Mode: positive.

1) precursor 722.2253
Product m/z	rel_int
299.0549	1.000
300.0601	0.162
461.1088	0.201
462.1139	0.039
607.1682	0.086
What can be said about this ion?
The ion is C33H40NO17+. Class: Flavonoids. Confidence 0.99. Eluted at 2.1 min.

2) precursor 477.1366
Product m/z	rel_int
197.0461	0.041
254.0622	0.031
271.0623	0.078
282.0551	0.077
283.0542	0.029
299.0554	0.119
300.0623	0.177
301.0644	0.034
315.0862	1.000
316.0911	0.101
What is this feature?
Likely formula C23H24O11 ([M+H]+, ion C23H25O11+). Class: Flavonoids. Confidence 0.95. Eluted at 2.6 min.

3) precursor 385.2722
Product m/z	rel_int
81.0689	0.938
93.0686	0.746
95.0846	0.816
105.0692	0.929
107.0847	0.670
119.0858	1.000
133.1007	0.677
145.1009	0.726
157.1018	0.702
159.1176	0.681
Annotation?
The ion is C25H37O3+. Confidence 1.00. Eluted at 3.5 min.

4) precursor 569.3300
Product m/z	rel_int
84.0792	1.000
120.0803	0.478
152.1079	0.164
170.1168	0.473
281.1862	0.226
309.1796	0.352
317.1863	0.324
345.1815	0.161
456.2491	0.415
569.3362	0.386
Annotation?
Likely formula C31H44N4O6 ([M+H]+, ion C31H45N4O6+). Class: Carboxylic acids and derivatives. Confidence 0.95. Eluted at 3.6 min.
Candidates, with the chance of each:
CC(C)CC1N=C(O)C(Cc2ccccc2)N=C(O)C(CCCCCC(=O)C2CO2)N=C(O)C2CCCCN2C1=O as [M+H]+ (0.30)
CCC(C)C1NC(=O)C(Cc2ccccc2)NC(=O)C(CCCCCC(=O)C2CO2)NC(=O)C2CCCCN2C1=O as [M+H]+ (0.13)
CCC(C)C1NC(=O)C(Cc2ccccc2)NC(=O)C(CCCCCC(=O)C(O)CO)NC(=O)C2CCCCN2C1=O as [M+H-H2O]+ (0.04)
not listed (0.53)

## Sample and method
Mass spectrometer: Maxis II HD Bruker q-TOF
Study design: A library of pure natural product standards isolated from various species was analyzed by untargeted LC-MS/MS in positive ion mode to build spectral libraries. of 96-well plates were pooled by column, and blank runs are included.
Run details: run type: standard
Project: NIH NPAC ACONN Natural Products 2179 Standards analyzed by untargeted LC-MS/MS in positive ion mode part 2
